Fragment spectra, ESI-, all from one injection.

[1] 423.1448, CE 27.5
#1 (118.0428,4)
#2 (161.0244,4) = C9H5O3-
#3 (162.0317,4)
#4 (173.0240,2)
#5 (176.0113,4)
#6 (189.0196,21)
#7 (190.0273,34) = C10H6O4-•
#8 (191.0301,3)
#9 (201.0196,30)
#10 (202.0259,5)
#11 (222.0159,2)
#12 (225.0553,4)
#13 (227.0712,4) = C14H11O3- (C10H12O4 lost)
#14 (229.0502,3)
#15 (230.0587,3)
#16 (243.0661,25) = C14H11O4- (C10H12O3 lost)
#17 (244.0741,37) = C14H12O4-•
#18 (245.0819,100) = C14H13O4- (C10H10O3 lost)
#19 (246.0856,8)
#20 (326.1149,2)
#21 (341.1393,14) = C20H21O5- (C4H2O2 lost)
#22 (423.1453,12) = C24H23O7- (precursor)
Likely formula C24H24O7 ([M-H]-, ion C24H23O7-). (p = 0.98).

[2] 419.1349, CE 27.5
#1 (59.0139,61) = C2H3O2-
#2 (111.0088,5) = C5H3O3-
#3 (123.0087,10)
#4 (138.0325,17) = C7H6O3-•
#5 (139.0038,13)
#6 (149.0246,56) = C8H5O3-
#7 (164.0481,85) = C9H8O3-•
#8 (175.0035,6)
#9 (177.0197,7) = C9H5O4-
#10 (179.0715,100) = C10H11O3-
#11 (180.0750,5)
#12 (190.0275,18) = C10H6O4-•
#13 (205.0506,33) = C11H9O4-
#14 (257.0818,6) = C15H13O4- (C6H10O5 lost)
#15 (287.2229,29)
#16 (301.0712,7) = C16H13O6- (C5H10O3 lost)
#17 (313.0722,10) = C17H13O6- (C4H10O3 lost)
#18 (329.0675,9) = C17H13O7- (C4H10O2 lost)
#19 (331.1188,7) = C18H19O6- (C3H4O3 lost)
#20 (344.0899,8)
#21 (359.1139,52) = C19H19O7- (C2H4O2 lost)
#22 (419.1348,42) = C21H23O9- (precursor)
Composition C21H23O9-; not identified further. (p = 0.98).

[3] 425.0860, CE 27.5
#1 (59.0138,15) = C2H3O2-
#2 (83.0136,10) = C4H3O2-
#3 (89.0243,10) = C3H5O3-
#4 (109.0296,21) = C6H5O2-
#5 (123.0453,17) = C7H7O2-
#6 (125.0245,19) = C6H5O3-
#7 (137.0247,11) = C7H5O3-
#8 (145.0299,8) = C9H5O2-
#9 (151.0401,34) = C8H7O3-
#10 (153.0199,13) = C7H5O4-
#11 (175.0405,23) = C10H7O3-
#12 (177.0195,16) = C9H5O4-
#13 (187.0403,16) = C11H7O3-
#14 (229.0510,9) = C13H9O4- (C9H8O5 lost)
#15 (245.0826,8) = C14H13O4- (C8H4O5 lost)
#16 (255.0300,20)
#17 (256.0377,10) = C14H8O5-•
#18 (273.0416,11) = C14H9O6- (C8H8O3 lost)
#19 (339.0873,13) = C19H15O6- (C3H2O3 lost)
#20 (407.0773,100) = C22H15O8- (H2O lost)
#21 (408.0797,12)
#22 (425.0883,14) = C22H17O9- (precursor)
Likely formula C22H18O9 ([M-H]-, ion C22H17O9-). (p = 0.97).

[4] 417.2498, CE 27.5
#1 (55.0188,5) = C3H3O-
#2 (57.0345,6) = C3H5O-
#3 (59.0139,55) = C2H3O2-
#4 (71.0139,100) = C3H3O2-
#5 (73.0296,28) = C3H5O2-
#6 (83.0139,12) = C4H3O2-
#7 (85.0296,44) = C4H5O2-
#8 (87.0089,3)
#9 (87.0451,3)
#10 (89.0246,28) = C3H5O3-
#11 (95.0140,9) = C5H3O2-
#12 (99.0089,11) = C4H3O3-
#13 (101.0246,58) = C4H5O3-
#14 (113.0247,43) = C5H5O3-
#15 (119.0351,11) = C4H7O4-
#16 (143.0353,5) = C6H7O4-
#17 (159.0301,9) = C6H7O5-
#18 (161.0458,44) = C6H9O5-
#19 (255.1973,3)
#20 (285.0412,9)
#21 (387.1088,3)
#22 (417.2505,25) = C21H37O8- (precursor)
Likely formula C21H38O8 ([M-H]-, ion C21H37O8-). (p = 0.98).

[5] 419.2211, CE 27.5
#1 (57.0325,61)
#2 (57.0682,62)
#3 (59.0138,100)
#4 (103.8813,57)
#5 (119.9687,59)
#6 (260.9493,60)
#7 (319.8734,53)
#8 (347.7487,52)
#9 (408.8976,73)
Unassigned.

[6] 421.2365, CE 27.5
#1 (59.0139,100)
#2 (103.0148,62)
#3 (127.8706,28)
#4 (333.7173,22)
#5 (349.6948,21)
Unassigned.

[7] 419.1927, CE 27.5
#1 (57.0345,4) = C3H5O-
#2 (59.0139,100) = C2H3O2-
#3 (69.9412,5)
#4 (71.0139,37) = C3H3O2-
#5 (73.0295,4)
#6 (85.0296,10) = C4H5O2-
#7 (87.0089,2)
#8 (89.0246,44) = C3H5O3-
#9 (93.0349,3)
#10 (101.0244,26) = C4H5O3-
#11 (113.0246,14) = C5H5O3-
#12 (118.9811,3)
#13 (119.0353,17) = C4H7O4-
#14 (137.0246,5) = C7H5O3-
#15 (143.0351,2)
#16 (161.0453,5) = C6H9O5-
#17 (179.0563,5) = C6H11O6-
#18 (179.1076,3)
#19 (197.1183,8) = C11H17O3-
#20 (220.0755,2)
#21 (359.1713,82) = C17H27O8- (C2H4O2 lost)
#22 (360.1746,9)
Composition C19H31O10-; not identified further. (p = 1.00).

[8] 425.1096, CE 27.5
#1 (59.0139,22) = C2H3O2-
#2 (72.9931,6) = C2HO3-
#3 (87.0089,21) = C3H3O3-
#4 (97.0659,4)
#5 (103.0039,11) = C3H3O4-
#6 (109.0297,8) = C6H5O2-
#7 (112.9882,20) = C4HO4-
#8 (133.0297,19) = C8H5O2-
#9 (134.0376,100) = C8H6O2-•
#10 (135.0457,31) = C8H7O2-
#11 (137.0246,37) = C7H5O3-
#12 (149.0094,41) = C4H5O6-
#13 (151.0403,8) = C8H7O3-
#14 (177.0196,26) = C9H5O4-
#15 (178.0275,58) = C9H6O4-•
#16 (179.0351,18) = C9H7O4-
#17 (196.0379,9)
#18 (231.1024,9) = C14H15O3- (C5H6O8 lost)
#19 (275.0928,24) = C15H15O5- (C4H6O6 lost)
#20 (293.1036,49) = C15H17O6- (C4H4O5 lost)
#21 (294.1068,3)
#22 (328.0440,4)
Likely formula C19H22O11 ([M-H]-, ion C19H21O11-). (p = 0.94).

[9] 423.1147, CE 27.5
#1 (59.0139,38) = C2H3O2-
#2 (71.0139,100) = C3H3O2-
#3 (72.9932,30) = C2HO3-
#4 (85.0295,10) = C4H5O2-
#5 (87.0089,40) = C3H3O3-
#6 (89.0246,13) = C3H5O3-
#7 (96.9697,11)
#8 (101.0611,14) = C5H9O2-
#9 (113.0244,8) = C5H5O3-
#10 (115.0039,25) = C4H3O4-
#11 (129.0196,28) = C5H5O4-
#12 (141.0047,21) = C2H5O7-
#13 (147.0302,76) = C5H7O5-
#14 (147.0664,79) = C6H11O4-
#15 (148.0441,12)
#16 (153.0042,8) = C3H5O7-
#17 (179.0557,8) = C6H11O6-
#18 (183.0161,9)
#19 (195.0150,11) = C5H7O8-
#20 (243.0368,39) = C6H11O10- (C10H12O3 lost)
#21 (341.1087,15) = C12H21O11- (C4H2O2 lost)
#22 (363.0788,11)
Ion formula probably C16H23O13-. (p = 0.83).

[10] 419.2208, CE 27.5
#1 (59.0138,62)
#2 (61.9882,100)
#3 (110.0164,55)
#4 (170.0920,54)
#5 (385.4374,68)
Unknown.

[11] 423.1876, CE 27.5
#1 (59.0138,100) = C2H3O2-
#2 (61.9883,7)
#3 (71.0139,15) = C3H3O2-
#4 (73.0296,7) = C3H5O2-
#5 (83.0140,10) = C4H3O2-
#6 (85.0296,10) = C4H5O2-
#7 (89.0245,15) = C3H5O3-
#8 (96.0458,7)
#9 (101.0246,16) = C4H5O3-
#10 (109.0294,7) = C6H5O2-
#11 (113.0247,12) = C5H5O3-
#12 (119.0351,8) = C4H7O4-
#13 (125.0246,9) = C6H5O3-
#14 (137.0246,11) = C7H5O3-
#15 (149.0250,11) = C8H5O3-
#16 (150.0323,9)
#17 (161.0249,9) = C9H5O3-
#18 (165.0558,11) = C9H9O3-
#19 (179.0350,9) = C9H7O4-
#20 (201.1134,61) = C10H17O4-
#21 (285.0408,8)
#22 (423.1875,8) = C18H31O11- (precursor)
Ion formula probably C18H31O11-. (p = 0.67).

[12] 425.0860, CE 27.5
#1 (59.0138,29) = C2H3O2-
#2 (71.0138,14) = C3H3O2-
#3 (89.0247,20) = C3H5O3-
#4 (101.0246,10) = C4H5O3-
#5 (109.0294,14) = C6H5O2-
#6 (123.0449,20) = C7H7O2-
#7 (125.0246,19) = C6H5O3-
#8 (137.0242,13) = C7H5O3-
#9 (151.0400,29) = C8H7O3-
#10 (153.0191,13) = C7H5O4-
#11 (175.0398,20) = C10H7O3-
#12 (177.0194,11) = C9H5O4-
#13 (179.0563,12)
#14 (187.0398,12) = C11H7O3-
#15 (229.0504,9) = C13H9O4- (C9H8O5 lost)
#16 (255.0296,23)
#17 (256.0373,13) = C14H8O5-•
#18 (273.0418,9) = C14H9O6- (C8H8O3 lost)
#19 (339.0871,12) = C19H15O6- (C3H2O3 lost)
#20 (407.0773,100) = C22H15O8- (H2O lost)
#21 (408.0832,12)
#22 (425.0843,36) = C22H17O9- (precursor)
Likely formula C22H18O9 ([M-H]-, ion C22H17O9-). (p = 0.97).

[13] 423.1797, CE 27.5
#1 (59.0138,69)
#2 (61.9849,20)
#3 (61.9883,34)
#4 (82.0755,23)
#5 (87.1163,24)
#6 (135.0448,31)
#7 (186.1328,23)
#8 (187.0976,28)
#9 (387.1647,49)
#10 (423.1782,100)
Unknown.

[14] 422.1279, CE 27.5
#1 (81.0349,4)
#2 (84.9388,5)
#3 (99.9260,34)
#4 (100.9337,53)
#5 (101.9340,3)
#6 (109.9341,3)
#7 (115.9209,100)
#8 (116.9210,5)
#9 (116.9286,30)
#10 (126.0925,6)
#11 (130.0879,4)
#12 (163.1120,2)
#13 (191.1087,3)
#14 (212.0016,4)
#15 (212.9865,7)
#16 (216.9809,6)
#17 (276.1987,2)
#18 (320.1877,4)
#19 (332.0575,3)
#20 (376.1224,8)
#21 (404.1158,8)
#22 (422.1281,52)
Unassigned.

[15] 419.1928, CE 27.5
#1 (55.0188,1)
#2 (59.0139,100) = C2H3O2-
#3 (60.0172,2)
#4 (71.0139,13) = C3H3O2-
#5 (73.0297,3)
#6 (83.0141,1)
#7 (85.0296,4) = C4H5O2-
#8 (89.0245,7) = C3H5O3-
#9 (99.0090,1)
#10 (101.0246,10) = C4H5O3-
#11 (113.0247,7) = C5H5O3-
#12 (119.0353,3)
#13 (143.0350,2)
#14 (159.0307,1)
#15 (161.0459,11) = C6H9O5-
#16 (359.1714,14) = C17H27O8- (C2H4O2 lost)
#17 (375.2017,2)
#18 (419.1908,8) = C19H31O10- (precursor)
Composition C19H31O10-; not identified further. (p = 1.00).

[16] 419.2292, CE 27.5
#1 (59.0139,100) = C2H3O2-
#2 (61.9882,1)
#3 (69.0348,2)
#4 (71.0138,30) = C3H3O2-
#5 (73.0295,87) = C3H5O2-
#6 (74.0328,1)
#7 (83.0139,19) = C4H3O2-
#8 (85.0294,5) = C4H5O2-
#9 (89.0246,6) = C3H5O3-
#10 (97.0293,2)
#11 (101.0245,48) = C4H5O3-
#12 (113.0245,11) = C5H5O3-
#13 (119.0351,3)
#14 (125.0241,2)
#15 (131.0353,3) = C5H7O4-
#16 (143.0345,3) = C6H7O4-
#17 (149.0457,4)
#18 (155.0353,2)
#19 (161.0456,8) = C6H9O5-
#20 (197.1548,56) = C12H21O2-
#21 (198.1581,4)
#22 (366.2244,1)
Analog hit: a known compound | CC(O)C=CC1C(C)C(OC2OC(CO)C(O)C(O)C2O)C(O)CC1(C)C | [M+CH3COO]- | delta -30.0106 | -CH2O. Likely C18H32O7, observed as [M+CH3COO]-. The link is tentative.

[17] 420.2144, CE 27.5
#1 (58.0298,12) = C2H4NO-
#2 (72.0091,4) = C2H2NO2-
#3 (73.0408,8) = C2H5N2O-
#4 (91.0554,7) = C7H7-
#5 (98.0249,4)
#6 (115.0516,5) = C4H7N2O2-
#7 (129.1036,14) = C6H13N2O-
#8 (147.0454,16) = C9H7O2-
#9 (152.0719,9) = C8H10NO2-
#10 (164.0718,43) = C9H10NO2-
#11 (168.1144,17) = C8H14N3O-
#12 (186.1250,34) = C8H16N3O2-
#13 (210.1249,21) = C10H16N3O2-
#14 (211.1088,4) = C10H15N2O3-
#15 (228.1350,3)
#16 (233.1659,11) = C14H21N2O- (C7H9NO5 lost)
#17 (277.1565,6) = C15H21N2O3- (C6H9NO3 lost)
#18 (290.1880,7) = C16H24N3O2- (C5H6O4 lost)
#19 (332.1983,5) = C18H26N3O3- (C3H4O3 lost)
#20 (376.1881,100) = C19H26N3O5- (C2H4O lost)
#21 (377.1911,11)
#22 (420.2145,12) = C21H30N3O6- (precursor)
Likely formula C21H31N3O6 ([M-H]-, ion C21H30N3O6-). (p = 1.00).
Ranked candidates for C21H31N3O6 [M-H]-: 0.11 CC(=O)NC(C(=O)NC(CC(C)C)C(=O)NC(Cc1ccccc1)C(=O)O)C(C)O (in silico); 0.05 CCC(C)C(NC(=O)C(NC(C)=O)C(C)O)C(=O)NC(Cc1ccccc1)C(=O)O (in silico); 0.84 none of these

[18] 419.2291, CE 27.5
#1 (59.0139,16) = C2H3O2-
#2 (87.0089,8) = C3H3O3-
#3 (99.0816,1)
#4 (103.0040,4) = C3H3O4-
#5 (112.9881,10) = C4HO4-
#6 (130.9989,1)
#7 (141.1290,1)
#8 (269.2119,2)
#9 (285.2076,1)
#10 (287.2231,100) = C16H31O4- (C4H4O5 lost)
#11 (288.2263,9)
#12 (419.2269,3) = C20H35O9- (precursor)
Likely formula C20H36O9 ([M-H]-, ion C20H35O9-). (p = 0.97).

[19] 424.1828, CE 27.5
#1 (59.0138,19) = C2H3O2-
#2 (71.0139,10) = C3H3O2-
#3 (85.0296,2)
#4 (87.0453,1)
#5 (89.0245,17) = C3H5O3-
#6 (95.0145,1)
#7 (101.0244,5) = C4H5O3-
#8 (113.0250,6) = C5H5O3-
#9 (119.0350,6) = C4H7O4-
#10 (130.0875,100) = C6H12NO2-
#11 (131.0351,5) = C5H7O4-
#12 (131.0907,3)
#13 (143.0356,1)
#14 (148.0440,23)
#15 (149.0464,1)
#16 (161.0453,3)
#17 (179.0564,13) = C6H11O6-
#18 (293.0879,2)
#19 (386.2352,1)
#20 (410.0235,1)
Level 4: C17H30NO11-.

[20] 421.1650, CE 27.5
#1 (57.0094,2)
#2 (57.0346,5) = C3H5O-
#3 (58.0296,4)
#4 (59.0138,9) = C2H3O2-
#5 (70.0299,9) = C3H4NO-
#6 (71.0139,2)
#7 (71.0503,15) = C4H7O-
#8 (87.0564,5) = C3H7N2O-
#9 (99.0454,8) = C5H7O2-
#10 (130.0334,7) = C5H8NOS-
#11 (146.0825,78) = C6H12NO3-
#12 (147.0600,4) = C5H11N2OS-
#13 (181.0800,2)
#14 (217.1198,15) = C9H17N2O4-
#15 (241.2406,2)
#16 (277.1230,100) = C11H21N2O4S- (C6H8O4 lost)
#17 (278.1249,6)
#18 (283.9640,2)
#19 (286.0488,2)
#20 (310.0357,2)
#21 (421.1630,3) = C17H29N2O8S- (precursor)
Likely formula C17H30N2O8S ([M-H]-, ion C17H29N2O8S-). (p = 0.93).
Ranked candidates for C17H30N2O8S [M-H]-: 0.08 COC(=O)CC(SCCNC(=O)CCNC(=O)C(O)C(C)(C)CO)C(=O)OC; 0.04 CC(C)(CO)C(O)C(=O)NCCC(=O)NCCSC(=O)CC(O)CCC(=O)O; 0.88 none of these

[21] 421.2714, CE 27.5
#1 (58.0297,3) = C2H4NO-
#2 (61.9883,1)
#3 (67.0303,1)
#4 (69.0347,2)
#5 (74.0247,2) = C2H4NO2-
#6 (82.0295,1)
#7 (84.0457,4) = C4H6NO-
#8 (98.0248,1)
#9 (101.0722,3) = C4H9N2O-
#10 (109.0408,10) = C5H5N2O-
#11 (125.0358,2) = C5H5N2O2-
#12 (125.0729,2)
#13 (127.0515,47) = C5H7N2O2-
#14 (128.0355,11) = C5H6NO3-
#15 (145.0621,43) = C5H9N2O3-
#16 (198.1127,1)
#17 (261.1980,2) = C16H25N2O- (C7H12O4 lost)
#18 (307.2032,1)
#19 (323.1979,3) = C17H27N2O4- (C6H10O lost)
#20 (352.2001,2)
#21 (403.2604,6) = C23H35N2O4- (H2O lost)
#22 (421.2713,100) = C23H37N2O5- (precursor)
Likely formula C23H38N2O5 ([M-H]-, ion C23H37N2O5-). (p = 0.93).

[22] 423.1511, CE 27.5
#1 (55.0188,8) = C3H3O-
#2 (59.0139,42) = C2H3O2-
#3 (71.0139,100) = C3H3O2-
#4 (73.0295,11) = C3H5O2-
#5 (83.0139,8) = C4H3O2-
#6 (85.0296,22) = C4H5O2-
#7 (87.0089,4)
#8 (89.0245,17) = C3H5O3-
#9 (97.0297,4) = C5H5O2-
#10 (101.0245,17) = C4H5O3-
#11 (103.0402,3)
#12 (113.0246,7) = C5H5O3-
#13 (125.0247,3)
#14 (129.0560,16) = C6H9O3-
#15 (131.0352,8) = C5H7O4-
#16 (147.0665,20) = C6H11O4-
#17 (149.0458,4)
#18 (173.0457,12) = C7H9O5-
#19 (201.0771,5) = C9H13O5-
#20 (233.0668,5) = C9H13O7- (C8H14O5 lost)
#21 (395.1560,8) = C16H27O11- (CO lost)
#22 (423.1508,45) = C17H27O12- (precursor)
Composition C17H27O12-; not identified further. (p = 0.99).

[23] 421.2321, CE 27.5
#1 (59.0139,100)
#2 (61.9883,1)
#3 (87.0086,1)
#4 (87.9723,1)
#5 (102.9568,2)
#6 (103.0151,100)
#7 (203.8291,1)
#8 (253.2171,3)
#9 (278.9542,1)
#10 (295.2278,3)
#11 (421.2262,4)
Unassigned.

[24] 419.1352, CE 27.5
#1 (59.0139,52) = C2H3O2-
#2 (121.0297,5) = C7H5O2-
#3 (123.0090,7)
#4 (138.0326,10)
#5 (139.0039,5)
#6 (147.0090,7)
#7 (149.0246,88) = C8H5O3-
#8 (150.0281,4)
#9 (153.0564,5) = C8H9O3-
#10 (164.0481,58) = C9H8O3-•
#11 (179.0716,100) = C10H11O3-
#12 (180.0747,5)
#13 (190.0276,11) = C10H6O4-•
#14 (205.0507,26) = C11H9O4-
#15 (287.2236,4)
#16 (301.0714,9) = C16H13O6- (C5H10O3 lost)
#17 (316.0947,4)
#18 (329.0685,3)
#19 (331.1189,10) = C18H19O6- (C3H4O3 lost)
#20 (359.1137,43) = C19H19O7- (C2H4O2 lost)
#21 (360.1169,4)
#22 (419.1344,16) = C21H23O9- (precursor)
Composition C21H23O9-; not identified further. (p = 0.98).

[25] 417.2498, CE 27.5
#1 (55.0188,6) = C3H3O-
#2 (57.0346,4) = C3H5O-
#3 (59.0139,80) = C2H3O2-
#4 (71.0139,100) = C3H3O2-
#5 (73.0295,27) = C3H5O2-
#6 (83.0140,10) = C4H3O2-
#7 (85.0296,39) = C4H5O2-
#8 (87.0088,4) = C3H3O3-
#9 (87.0454,2)
#10 (89.0245,35) = C3H5O3-
#11 (95.0140,6) = C5H3O2-
#12 (99.0089,9) = C4H3O3-
#13 (101.0245,63) = C4H5O3-
#14 (113.0247,43) = C5H5O3-
#15 (119.0352,15) = C4H7O4-
#16 (125.0246,2)
#17 (143.0355,4) = C6H7O4-
#18 (159.0303,7) = C6H7O5-
#19 (161.0458,41) = C6H9O5-
#20 (179.0568,2)
#21 (255.1978,3)
#22 (417.2503,33) = C21H37O8- (precursor)
Likely formula C21H38O8 ([M-H]-, ion C21H37O8-). (p = 0.98).

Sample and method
Organism listed for the study: Clematis chinensis
MS platform: Q Exactive
Dataset: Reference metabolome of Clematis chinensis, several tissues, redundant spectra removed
